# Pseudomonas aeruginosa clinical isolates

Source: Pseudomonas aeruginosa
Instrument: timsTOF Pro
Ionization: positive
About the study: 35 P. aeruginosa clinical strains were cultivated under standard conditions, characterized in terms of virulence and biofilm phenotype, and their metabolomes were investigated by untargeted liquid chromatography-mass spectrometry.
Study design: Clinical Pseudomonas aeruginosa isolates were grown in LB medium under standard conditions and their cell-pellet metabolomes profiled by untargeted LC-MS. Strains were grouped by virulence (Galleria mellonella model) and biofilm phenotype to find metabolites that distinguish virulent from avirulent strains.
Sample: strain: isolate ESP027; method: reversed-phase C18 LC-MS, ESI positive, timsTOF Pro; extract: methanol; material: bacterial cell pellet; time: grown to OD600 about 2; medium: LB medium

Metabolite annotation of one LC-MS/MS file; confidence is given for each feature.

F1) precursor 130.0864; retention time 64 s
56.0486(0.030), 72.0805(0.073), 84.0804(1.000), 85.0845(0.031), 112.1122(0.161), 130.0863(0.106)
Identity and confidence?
Likely formula C6H11NO2 ([M+H]+, ion C6H12NO2+). Class: Carboxylic acids and derivatives. Estimated probability 0.99.
Peak formulas, by exact mass: 72.0805 C4H10N+ (loss of C2H2O2) | 84.0804 C5H10N+ (loss of CH2O2) | 130.0863 precursor
Chance of each structure for C6H11NO2 [M+H]+: 28% Pipecolic acid, O=C(O)C1CCCCN1 | 72% none of these

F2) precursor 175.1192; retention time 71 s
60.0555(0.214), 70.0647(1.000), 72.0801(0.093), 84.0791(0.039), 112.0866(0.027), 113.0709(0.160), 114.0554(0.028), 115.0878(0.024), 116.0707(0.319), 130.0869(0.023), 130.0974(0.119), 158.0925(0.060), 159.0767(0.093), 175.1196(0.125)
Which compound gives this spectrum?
[M+H]+ of Arginine (C6H14N4O2); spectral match. N(CCCC(N)C(=O)O)C(=N)N. Belongs to Organic acids and derivatives > Carboxylic acids and derivatives.
Peak formulas, by exact mass: 70.0647 C4H8N+ (loss of C2H7N3O2) | 72.0801 C4H10N+ (loss of C2H5N3O2) | 112.0866 C5H10N3+ (loss of CH5NO2) | 116.0707 C5H10NO2+ (piece *CCCC(N)C(=O)O) | 130.0974 C5H12N3O+ (loss of CH3NO) | 158.0925 C6H12N3O2+ (loss of NH3) | 175.1196 precursor

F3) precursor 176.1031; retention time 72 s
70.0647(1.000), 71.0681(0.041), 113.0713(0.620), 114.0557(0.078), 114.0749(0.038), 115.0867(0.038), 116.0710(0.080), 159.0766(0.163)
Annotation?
Level 2: Citrulline | C6H13N3O3 | [M+H]+ | C(CCNC(N)=O)C(N)C(=O)O Stereochemistry is not determined. (Organic acids and derivatives > Carboxylic acids and derivatives).
Peak formulas, by exact mass: 70.0647 C4H8N+ (loss of C2H6N2O3) | 113.0713 C5H9N2O+ (loss of CH5NO2) | 114.0557 C5H8NO2+ (loss of CH6N2O) | 115.0867 C5H11N2O+ (loss of CH3NO2) | 116.0710 C5H10NO2+ (piece *CCCC(N)C(=O)O) | 159.0766 C6H11N2O3+ (loss of NH3)

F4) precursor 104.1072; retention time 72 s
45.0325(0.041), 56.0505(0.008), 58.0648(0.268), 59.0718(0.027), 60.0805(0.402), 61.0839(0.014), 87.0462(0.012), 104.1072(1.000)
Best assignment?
The ion is C5H14NO+. Class: Organonitrogen compounds. May be an in-source fragment. Estimated probability 1.00.
Peak formulas, by exact mass: 58.0648 C3H8N+ (loss of C2H6O) | 60.0805 C3H10N+ (loss of C2H4O) | 104.1072 precursor

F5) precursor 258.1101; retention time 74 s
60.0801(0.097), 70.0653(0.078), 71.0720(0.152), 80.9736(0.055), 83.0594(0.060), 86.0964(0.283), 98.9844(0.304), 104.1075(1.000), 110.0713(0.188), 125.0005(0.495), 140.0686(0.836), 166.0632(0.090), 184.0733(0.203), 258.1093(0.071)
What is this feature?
The ion is C8H21NO6P+. Estimated probability 0.98.
Peak formulas, by exact mass: 60.0801 C3H10N+ (loss of C5H11O6P) | 70.0653 C4H8N+ (loss of C4H13O6P) | 80.9736 H2O3P+ (loss of C8H19NO3) | 86.0964 C5H12N+ (loss of C3H9O6P) | 98.9844 H4O4P+ (loss of C8H17NO2) | 104.1075 C5H14NO+ (loss of C3H7O5P) | 125.0005 C2H6O4P+ (loss of C6H15NO2) | 166.0632 C5H13NO3P+ (loss of C3H8O3) | 184.0733 C5H15NO4P+ (loss of C3H6O2) | 258.1093 precursor
